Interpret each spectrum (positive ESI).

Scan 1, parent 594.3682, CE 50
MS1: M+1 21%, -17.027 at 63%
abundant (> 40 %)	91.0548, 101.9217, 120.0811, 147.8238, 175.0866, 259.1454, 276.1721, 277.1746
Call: Unknown. tR 5.3 min.

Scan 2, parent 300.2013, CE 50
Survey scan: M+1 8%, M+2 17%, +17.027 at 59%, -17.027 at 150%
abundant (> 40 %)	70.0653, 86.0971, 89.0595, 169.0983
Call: Ion formula C12H30NO7+; adduct and structure open. This ion alone may not settle the call. Confidence 0.92. tR 1.5 min.

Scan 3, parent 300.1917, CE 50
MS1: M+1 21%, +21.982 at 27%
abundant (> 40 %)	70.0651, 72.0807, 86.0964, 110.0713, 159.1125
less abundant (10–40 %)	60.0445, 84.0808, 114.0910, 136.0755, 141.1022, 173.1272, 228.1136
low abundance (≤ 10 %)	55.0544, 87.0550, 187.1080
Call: Fragments: 159.1125 C7H15N2O2+, 86.0964 C5H12N+, 72.0807 C4H10N+, 70.0651 C4H8N+. Tentative composition C14H26N3O4+. Confidence 0.79. tR 5.4 min.

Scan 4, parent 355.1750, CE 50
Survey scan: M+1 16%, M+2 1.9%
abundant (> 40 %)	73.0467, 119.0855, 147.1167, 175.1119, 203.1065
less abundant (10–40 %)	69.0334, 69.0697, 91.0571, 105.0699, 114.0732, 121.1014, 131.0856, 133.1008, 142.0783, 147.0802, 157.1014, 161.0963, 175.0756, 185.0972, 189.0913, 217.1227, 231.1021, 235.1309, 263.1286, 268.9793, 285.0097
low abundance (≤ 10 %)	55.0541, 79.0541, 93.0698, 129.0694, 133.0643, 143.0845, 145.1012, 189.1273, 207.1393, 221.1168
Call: Assigned ions: 203.1065 C13H15O2+, 175.1119 C12H15O+, 161.0963 C11H13O+, 147.1167 C11H15+, 119.0855 C9H11+, 105.0699 C8H9+. Ion C18H27O7+, likely [M+H]+ of C18H26O7; structure open. Confidence 0.97. tR 0.7 min.

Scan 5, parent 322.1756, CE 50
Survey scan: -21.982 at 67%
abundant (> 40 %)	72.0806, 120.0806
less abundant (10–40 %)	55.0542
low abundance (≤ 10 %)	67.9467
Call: Assigned ions: 120.0806 C8H10N+, 72.0806 C4H10N+, 55.0542 C4H7+. Ion C16H24N3O4+, likely [M+H]+ of C16H23N3O4; structure open. Confidence 1.00. tR 5.6 min.
Ranked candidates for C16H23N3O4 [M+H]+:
- Val-Phe-Gly, CC(C)C(N)C(=O)NC(Cc1ccccc1)C(=O)NCC(=O)O, p=0.12
- none of these, p=0.88

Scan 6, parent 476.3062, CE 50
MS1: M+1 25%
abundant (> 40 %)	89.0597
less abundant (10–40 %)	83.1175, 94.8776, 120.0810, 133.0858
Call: Main product ions: 133.0858 C6H13O3+, 89.0597 C4H9O2+. Ion formula C20H46NO11+; adduct and structure open. Confidence 0.93. tR 1.5 min.

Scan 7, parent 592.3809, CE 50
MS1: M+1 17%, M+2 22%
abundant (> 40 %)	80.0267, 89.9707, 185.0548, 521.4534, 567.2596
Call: Not annotated. tR 2.3 min.

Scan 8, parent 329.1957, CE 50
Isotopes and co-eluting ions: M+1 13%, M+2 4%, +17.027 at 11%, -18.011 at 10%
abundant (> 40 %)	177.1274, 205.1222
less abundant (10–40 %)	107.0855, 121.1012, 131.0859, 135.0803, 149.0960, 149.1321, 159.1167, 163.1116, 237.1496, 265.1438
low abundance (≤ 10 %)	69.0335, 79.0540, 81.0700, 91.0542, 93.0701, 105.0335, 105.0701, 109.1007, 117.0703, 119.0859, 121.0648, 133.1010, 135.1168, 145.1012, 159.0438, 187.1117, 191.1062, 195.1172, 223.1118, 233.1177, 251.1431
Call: Assigned ions: 177.1274 C12H17O+, 121.1012 C9H13+. Ion C17H29O6+, likely [M+H]+ of C17H28O6; structure open. Confidence 0.94. tR 0.7 min.

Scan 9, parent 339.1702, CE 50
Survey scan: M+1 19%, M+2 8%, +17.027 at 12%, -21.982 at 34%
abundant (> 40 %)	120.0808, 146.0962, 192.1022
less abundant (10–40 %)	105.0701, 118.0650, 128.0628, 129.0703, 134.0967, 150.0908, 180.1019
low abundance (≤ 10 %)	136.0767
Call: Assigned ions: 192.1022 C11H14NO2+, 146.0962 C10H12N+, 120.0808 C8H10N+. Ion formula C20H23N2O3+; adduct and structure open. Likely class: Carboxylic acids and derivatives. Confidence 1.00. tR 1.6 min.
Ranked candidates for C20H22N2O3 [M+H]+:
- CC(NC(Cc1ccccc1)C(=O)O)C(=O)N1CCc2ccccc21 (in silico), p=0.13
- none of these, p=0.87

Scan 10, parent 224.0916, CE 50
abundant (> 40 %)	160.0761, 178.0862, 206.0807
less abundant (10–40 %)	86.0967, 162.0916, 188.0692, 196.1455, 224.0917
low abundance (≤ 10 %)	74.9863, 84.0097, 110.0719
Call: Peaks explained: 206.0807 C11H12NO3+, 178.0862 C10H12NO2+, 160.0761 C10H10NO+. Ion C11H14NO4+, likely [M+H]+ of C11H13NO4; structure open. Likely class: Pyridines and derivatives. Confidence 0.96. tR 2.3 min.

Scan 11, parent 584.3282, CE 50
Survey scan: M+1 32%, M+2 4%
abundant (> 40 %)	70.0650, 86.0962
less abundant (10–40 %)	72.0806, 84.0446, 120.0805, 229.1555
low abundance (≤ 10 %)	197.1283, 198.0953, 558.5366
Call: Fragment formulas: 120.0805 C8H10N+, 86.0962 C5H12N+, 70.0650 C4H8N+. Best formula C27H45N5O9 as [M+H]+; not identified further. tR 1.7 min.

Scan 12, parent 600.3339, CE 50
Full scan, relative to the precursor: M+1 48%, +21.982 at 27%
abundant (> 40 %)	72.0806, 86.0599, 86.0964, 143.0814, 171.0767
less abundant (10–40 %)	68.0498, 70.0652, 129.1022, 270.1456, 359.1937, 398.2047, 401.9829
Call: Ion C26H46N7O9+, likely [M+H]+ of C26H45N7O9; structure open. Confidence 0.90. tR 6.8 min.

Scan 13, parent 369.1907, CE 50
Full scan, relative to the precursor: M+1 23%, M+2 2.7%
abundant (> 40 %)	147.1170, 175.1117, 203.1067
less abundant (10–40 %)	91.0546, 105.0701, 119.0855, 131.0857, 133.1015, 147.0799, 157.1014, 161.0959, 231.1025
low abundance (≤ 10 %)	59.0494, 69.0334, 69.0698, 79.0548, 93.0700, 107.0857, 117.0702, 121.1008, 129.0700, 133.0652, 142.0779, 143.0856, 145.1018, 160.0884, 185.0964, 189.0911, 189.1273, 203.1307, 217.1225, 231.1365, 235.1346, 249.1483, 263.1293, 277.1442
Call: Assigned ions: 203.1067 C13H15O2+, 175.1117 C12H15O+, 147.1170 C11H15+. Ion C19H29O7+, likely [M+H]+ of C19H28O7; structure open. Confidence 0.93. tR 0.7 min.

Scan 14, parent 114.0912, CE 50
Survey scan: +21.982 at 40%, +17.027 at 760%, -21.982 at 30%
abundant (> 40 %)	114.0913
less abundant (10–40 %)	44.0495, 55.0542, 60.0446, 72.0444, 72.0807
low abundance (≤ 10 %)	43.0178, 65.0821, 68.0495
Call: Main product ions: 72.0807 C4H10N+, 72.0444 C3H6NO+, 60.0446 C2H6NO+, 55.0542 C4H7+. Ion formula C6H12NO+; adduct and structure open. Confidence 1.00. tR 6.0 min.

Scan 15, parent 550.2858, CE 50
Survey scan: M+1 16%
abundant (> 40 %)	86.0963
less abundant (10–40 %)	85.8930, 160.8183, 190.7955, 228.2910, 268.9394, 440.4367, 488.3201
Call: Unassigned. tR 2.4 min.

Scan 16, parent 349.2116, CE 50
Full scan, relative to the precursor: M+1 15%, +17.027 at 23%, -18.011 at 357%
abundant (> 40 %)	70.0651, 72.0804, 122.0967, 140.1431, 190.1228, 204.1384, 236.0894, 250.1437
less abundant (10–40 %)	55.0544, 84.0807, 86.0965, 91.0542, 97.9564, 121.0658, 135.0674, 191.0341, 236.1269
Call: Main product ions: 250.1437 C14H20NO3+, 190.1228 C12H16NO+, 140.1431 C9H18N+, 70.0651 C4H8N+. Ion C19H29N2O4+, likely [M+H]+ of C19H28N2O4; structure open. Confidence 0.85. tR 1.6 min.

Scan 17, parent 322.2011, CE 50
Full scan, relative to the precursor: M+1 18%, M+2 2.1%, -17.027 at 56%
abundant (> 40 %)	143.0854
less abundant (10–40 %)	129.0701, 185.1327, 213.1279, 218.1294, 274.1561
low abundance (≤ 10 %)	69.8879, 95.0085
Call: Fragments: 213.1279 C15H17O+, 185.1327 C14H17+, 143.0854 C11H11+. Ion formula C18H28NO4+; adduct and structure open. Confidence 1.00. tR 0.7 min.

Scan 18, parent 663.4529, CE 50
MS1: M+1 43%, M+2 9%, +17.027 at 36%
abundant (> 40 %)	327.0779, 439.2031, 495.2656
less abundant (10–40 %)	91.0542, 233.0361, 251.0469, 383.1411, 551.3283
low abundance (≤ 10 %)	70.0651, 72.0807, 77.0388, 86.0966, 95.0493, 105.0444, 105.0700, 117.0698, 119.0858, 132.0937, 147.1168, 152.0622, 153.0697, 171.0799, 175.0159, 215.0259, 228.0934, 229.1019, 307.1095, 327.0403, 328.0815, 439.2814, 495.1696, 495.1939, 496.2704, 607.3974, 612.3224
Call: Unknown. tR 0.8 min.

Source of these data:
Organism: Escherichia coli
Acquired on: Thermo Orbitrap Exploris 240
This injection: strain: clinical isolate; dose: 4x MIC; time: 2 h; material: culture supernatant
Data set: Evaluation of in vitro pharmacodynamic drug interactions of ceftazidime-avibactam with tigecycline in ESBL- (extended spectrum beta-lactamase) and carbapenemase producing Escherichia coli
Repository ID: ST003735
